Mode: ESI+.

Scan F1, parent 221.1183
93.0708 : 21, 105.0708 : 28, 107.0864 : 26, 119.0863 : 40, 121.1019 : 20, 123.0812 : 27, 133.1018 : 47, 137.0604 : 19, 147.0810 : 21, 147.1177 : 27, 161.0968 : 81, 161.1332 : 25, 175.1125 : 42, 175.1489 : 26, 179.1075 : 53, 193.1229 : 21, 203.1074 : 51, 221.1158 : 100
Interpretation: No annotation. Observed at 8.4 min.

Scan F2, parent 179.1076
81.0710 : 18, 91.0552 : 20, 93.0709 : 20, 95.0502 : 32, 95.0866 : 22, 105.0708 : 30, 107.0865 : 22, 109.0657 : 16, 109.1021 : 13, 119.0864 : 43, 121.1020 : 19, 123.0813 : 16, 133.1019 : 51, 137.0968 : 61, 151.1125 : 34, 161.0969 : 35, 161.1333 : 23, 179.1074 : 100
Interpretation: Ion formula C11H15O2+; adduct and structure open. Observed at 8.5 min.

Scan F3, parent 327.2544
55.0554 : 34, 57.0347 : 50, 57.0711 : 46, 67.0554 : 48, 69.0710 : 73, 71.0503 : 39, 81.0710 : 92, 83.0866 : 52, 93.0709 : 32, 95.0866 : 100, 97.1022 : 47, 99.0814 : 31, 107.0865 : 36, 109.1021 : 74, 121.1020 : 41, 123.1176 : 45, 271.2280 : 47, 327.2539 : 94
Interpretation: Ion formula C19H35O4+; adduct and structure open. Observed at 8.4 min.

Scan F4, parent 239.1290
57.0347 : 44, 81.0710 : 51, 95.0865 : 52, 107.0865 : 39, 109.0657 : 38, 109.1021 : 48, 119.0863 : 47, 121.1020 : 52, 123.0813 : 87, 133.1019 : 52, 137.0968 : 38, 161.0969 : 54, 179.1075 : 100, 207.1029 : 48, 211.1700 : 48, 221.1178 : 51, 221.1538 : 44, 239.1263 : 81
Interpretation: No annotation. Observed at 8.4 min.

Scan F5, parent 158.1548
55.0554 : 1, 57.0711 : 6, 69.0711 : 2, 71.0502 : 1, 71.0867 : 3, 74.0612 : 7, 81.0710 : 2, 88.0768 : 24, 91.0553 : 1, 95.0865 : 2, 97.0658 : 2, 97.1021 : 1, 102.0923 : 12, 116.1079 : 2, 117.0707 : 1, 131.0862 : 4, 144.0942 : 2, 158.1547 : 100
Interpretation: Ion formula C9H20NO+; adduct and structure open. Observed at 8.4 min.

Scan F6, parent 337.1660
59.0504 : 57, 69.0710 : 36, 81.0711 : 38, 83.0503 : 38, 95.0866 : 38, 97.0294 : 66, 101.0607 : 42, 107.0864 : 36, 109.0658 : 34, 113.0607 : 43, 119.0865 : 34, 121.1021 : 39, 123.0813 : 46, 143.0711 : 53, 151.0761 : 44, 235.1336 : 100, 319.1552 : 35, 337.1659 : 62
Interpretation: Ion formula C18H25O6+; adduct and structure open. Observed at 8.4 min.

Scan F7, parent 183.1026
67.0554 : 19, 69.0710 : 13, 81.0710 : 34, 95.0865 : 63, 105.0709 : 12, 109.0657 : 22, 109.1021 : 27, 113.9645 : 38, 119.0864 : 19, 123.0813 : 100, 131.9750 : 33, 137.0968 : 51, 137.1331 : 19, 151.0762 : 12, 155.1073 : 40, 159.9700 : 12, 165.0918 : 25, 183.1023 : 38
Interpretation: Ion formula C10H15O3+; adduct and structure open. Observed at 8.5 min.

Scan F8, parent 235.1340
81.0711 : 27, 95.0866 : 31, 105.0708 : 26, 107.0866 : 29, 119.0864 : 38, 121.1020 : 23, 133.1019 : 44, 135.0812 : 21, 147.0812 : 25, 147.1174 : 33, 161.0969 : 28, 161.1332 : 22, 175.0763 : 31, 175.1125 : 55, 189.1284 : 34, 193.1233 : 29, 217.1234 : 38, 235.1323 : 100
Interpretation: No annotation. Observed at 8.3 min.

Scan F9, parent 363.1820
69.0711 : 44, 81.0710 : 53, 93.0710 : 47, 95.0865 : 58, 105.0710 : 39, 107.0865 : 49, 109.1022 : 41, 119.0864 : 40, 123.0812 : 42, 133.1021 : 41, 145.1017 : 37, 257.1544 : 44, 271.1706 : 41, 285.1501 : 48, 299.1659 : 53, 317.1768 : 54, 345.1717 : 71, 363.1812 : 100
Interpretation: C20H27O6+; most likely C20H26O6 as [M+H]+. No structure assigned. Observed at 8.4 min.

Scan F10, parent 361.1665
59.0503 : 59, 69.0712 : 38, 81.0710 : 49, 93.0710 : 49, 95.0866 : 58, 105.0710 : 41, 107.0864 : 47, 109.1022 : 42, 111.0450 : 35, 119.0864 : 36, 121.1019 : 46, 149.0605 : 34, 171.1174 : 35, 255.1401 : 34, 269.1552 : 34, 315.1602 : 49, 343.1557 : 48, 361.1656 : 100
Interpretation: C20H25O6+; most likely C20H24O6 as [M+H]+. No structure assigned. Observed at 8.3 min.

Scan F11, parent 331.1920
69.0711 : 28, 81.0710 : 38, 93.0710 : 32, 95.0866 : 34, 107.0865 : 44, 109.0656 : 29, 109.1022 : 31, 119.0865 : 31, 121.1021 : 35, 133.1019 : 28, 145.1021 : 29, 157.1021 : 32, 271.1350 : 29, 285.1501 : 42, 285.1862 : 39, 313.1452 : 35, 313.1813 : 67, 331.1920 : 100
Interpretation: Ion formula C20H27O4+; adduct and structure open. Observed at 8.5 min.

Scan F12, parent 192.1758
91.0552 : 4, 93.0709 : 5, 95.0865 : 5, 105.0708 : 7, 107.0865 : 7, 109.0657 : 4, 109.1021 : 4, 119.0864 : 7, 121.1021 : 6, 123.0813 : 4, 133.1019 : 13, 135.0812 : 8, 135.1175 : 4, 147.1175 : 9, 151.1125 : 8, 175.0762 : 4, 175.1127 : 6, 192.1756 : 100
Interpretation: Ion formula C13H22N+; adduct and structure open. Observed at 8.5 min.

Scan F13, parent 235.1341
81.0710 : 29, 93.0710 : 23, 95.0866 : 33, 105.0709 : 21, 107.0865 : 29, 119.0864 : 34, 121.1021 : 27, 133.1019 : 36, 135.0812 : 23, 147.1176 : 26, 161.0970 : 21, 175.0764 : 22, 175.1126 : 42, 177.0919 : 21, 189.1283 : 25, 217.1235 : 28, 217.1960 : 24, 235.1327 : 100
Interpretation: Ion formula C14H19O3+; adduct and structure open. Observed at 8.5 min.

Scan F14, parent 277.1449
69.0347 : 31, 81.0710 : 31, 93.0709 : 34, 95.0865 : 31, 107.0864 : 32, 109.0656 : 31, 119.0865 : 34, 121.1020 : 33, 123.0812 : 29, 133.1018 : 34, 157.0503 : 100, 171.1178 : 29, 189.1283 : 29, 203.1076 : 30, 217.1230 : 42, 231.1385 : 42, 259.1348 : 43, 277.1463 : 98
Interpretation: Ion formula C16H21O4+; adduct and structure open. Observed at 8.4 min.

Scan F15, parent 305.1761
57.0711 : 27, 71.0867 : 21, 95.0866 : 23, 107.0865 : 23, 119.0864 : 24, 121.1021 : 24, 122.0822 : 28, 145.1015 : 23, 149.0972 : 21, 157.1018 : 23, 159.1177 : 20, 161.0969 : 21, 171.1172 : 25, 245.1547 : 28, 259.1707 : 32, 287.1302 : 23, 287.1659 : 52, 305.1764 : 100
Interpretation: Ion formula C18H25O4+; adduct and structure open. Observed at 8.5 min.

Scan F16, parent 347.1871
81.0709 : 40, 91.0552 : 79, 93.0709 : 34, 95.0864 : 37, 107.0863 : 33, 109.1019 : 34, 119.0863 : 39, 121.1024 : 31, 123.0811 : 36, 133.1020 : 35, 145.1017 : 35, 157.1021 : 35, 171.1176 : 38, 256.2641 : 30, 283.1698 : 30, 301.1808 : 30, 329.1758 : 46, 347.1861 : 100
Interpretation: Ion formula C20H27O5+; adduct and structure open. Observed at 8.4 min.

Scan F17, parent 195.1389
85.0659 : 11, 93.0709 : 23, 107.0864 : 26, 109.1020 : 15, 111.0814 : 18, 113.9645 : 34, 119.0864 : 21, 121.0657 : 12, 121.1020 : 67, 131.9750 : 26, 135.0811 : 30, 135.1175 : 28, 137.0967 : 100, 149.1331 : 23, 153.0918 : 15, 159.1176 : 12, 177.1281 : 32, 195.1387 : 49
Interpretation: Ion formula C12H19O2+; adduct and structure open. Observed at 8.4 min.

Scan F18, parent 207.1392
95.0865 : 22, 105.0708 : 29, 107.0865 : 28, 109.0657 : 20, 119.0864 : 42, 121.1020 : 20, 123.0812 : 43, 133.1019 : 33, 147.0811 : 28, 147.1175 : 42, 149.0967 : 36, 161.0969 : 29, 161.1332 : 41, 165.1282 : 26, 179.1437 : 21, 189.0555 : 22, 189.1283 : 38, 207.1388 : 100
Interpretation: Ion formula C13H19O2+; adduct and structure open. Observed at 8.3 min.

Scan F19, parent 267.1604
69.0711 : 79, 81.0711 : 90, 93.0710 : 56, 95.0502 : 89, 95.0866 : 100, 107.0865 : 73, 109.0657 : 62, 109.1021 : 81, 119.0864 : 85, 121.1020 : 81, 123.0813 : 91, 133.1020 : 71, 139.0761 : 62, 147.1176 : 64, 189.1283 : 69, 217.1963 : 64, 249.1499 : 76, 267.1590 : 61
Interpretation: Ion formula C15H23O4+; adduct and structure open. Observed at 8.5 min.

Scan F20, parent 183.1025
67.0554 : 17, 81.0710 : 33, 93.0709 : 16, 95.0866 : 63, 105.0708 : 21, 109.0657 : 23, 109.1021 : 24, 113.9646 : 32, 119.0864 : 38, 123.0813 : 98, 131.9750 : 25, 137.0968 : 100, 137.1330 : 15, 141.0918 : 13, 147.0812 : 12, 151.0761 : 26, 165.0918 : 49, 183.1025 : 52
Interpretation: Ion formula C10H15O3+; adduct and structure open. Observed at 8.3 min.

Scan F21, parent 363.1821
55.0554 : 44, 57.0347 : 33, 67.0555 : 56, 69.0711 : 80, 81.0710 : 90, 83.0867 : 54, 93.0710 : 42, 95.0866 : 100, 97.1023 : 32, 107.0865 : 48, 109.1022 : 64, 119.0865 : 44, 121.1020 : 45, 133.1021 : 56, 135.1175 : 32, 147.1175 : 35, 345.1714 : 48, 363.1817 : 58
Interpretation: C20H27O6+; most likely C20H26O6 as [M+H]+. No structure assigned. Observed at 8.5 min.

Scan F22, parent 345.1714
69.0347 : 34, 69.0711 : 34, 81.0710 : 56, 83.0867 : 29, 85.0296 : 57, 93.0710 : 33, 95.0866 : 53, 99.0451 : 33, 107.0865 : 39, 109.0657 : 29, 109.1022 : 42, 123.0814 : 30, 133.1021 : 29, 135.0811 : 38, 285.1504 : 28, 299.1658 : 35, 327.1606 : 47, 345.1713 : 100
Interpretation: Ion formula C20H25O5+; adduct and structure open. Co-elutes with F21, which gives this ion as a fragment: possibly formed in the source. Observed at 8.5 min.

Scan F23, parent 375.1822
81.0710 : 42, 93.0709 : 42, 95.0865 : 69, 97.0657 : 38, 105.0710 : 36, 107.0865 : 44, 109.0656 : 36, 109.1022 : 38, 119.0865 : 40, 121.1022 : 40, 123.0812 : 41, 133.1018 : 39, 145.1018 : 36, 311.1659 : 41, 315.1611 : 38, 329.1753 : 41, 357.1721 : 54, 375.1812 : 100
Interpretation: Ion formula C21H27O6+; adduct and structure open. Observed at 8.4 min.

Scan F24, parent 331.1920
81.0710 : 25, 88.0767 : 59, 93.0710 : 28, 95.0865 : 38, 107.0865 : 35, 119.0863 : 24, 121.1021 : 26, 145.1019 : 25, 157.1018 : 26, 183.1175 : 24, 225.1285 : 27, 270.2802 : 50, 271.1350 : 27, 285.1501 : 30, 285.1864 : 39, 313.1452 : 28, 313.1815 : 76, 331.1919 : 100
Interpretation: Ion formula C20H27O4+; adduct and structure open. Observed at 8.3 min.

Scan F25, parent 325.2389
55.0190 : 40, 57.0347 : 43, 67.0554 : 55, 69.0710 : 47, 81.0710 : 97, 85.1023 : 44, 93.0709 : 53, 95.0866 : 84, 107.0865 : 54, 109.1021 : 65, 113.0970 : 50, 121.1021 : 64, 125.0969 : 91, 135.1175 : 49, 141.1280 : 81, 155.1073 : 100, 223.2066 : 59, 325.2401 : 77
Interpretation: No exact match. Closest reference: MG 16:1 ([M+H-H2O]+ 311.2581), shifted by +13.9793 (+O -H2). Ion formula C19H33O4+. The link is tentative. Observed at 8.2 min.

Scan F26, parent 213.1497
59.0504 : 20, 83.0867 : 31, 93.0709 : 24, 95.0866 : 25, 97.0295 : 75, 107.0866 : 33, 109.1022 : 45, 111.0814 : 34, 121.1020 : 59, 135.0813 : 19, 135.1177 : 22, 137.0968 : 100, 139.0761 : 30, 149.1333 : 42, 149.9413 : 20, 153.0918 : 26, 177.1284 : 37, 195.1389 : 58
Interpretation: C12H21O3+; most likely C12H20O3 as [M+H]+. No structure assigned. Observed at 8.5 min.

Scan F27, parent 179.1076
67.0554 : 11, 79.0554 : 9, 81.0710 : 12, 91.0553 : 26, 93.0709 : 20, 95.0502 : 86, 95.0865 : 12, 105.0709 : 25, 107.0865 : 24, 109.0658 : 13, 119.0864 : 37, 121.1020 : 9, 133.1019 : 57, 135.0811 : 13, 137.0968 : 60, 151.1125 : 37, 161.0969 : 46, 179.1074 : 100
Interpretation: Ion formula C11H15O2+; adduct and structure open. Observed at 8.3 min.

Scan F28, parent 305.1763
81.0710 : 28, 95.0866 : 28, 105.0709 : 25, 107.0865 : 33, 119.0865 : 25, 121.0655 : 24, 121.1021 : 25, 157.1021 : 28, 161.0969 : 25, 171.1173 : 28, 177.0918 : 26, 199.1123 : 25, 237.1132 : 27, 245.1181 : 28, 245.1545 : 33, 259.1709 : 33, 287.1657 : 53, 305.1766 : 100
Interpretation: Level 3: related to the [M+H]+ ion of parthenolide, C=C1C(=O)OC2C1CCC(C)=CCCC1(C)OC21, with +C3H4O (+56.0262 Da). Formula C18H24O4, [M+H]+. Treat the relationship as a lead only. Observed at 8.3 min.

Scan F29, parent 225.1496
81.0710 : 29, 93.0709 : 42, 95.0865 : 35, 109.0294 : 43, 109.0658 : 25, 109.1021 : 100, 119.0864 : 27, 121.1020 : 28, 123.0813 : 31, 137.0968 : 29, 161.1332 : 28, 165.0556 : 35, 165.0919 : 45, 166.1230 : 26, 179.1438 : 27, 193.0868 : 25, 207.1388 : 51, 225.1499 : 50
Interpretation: Ion formula C13H21O3+; adduct and structure open. Observed at 8.3 min.

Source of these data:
Source given for the study: environmental samples
This injection: extract: PPL solid-phase extraction; method: laboratory 12; material: algae extract 45% in marine DOM
Title: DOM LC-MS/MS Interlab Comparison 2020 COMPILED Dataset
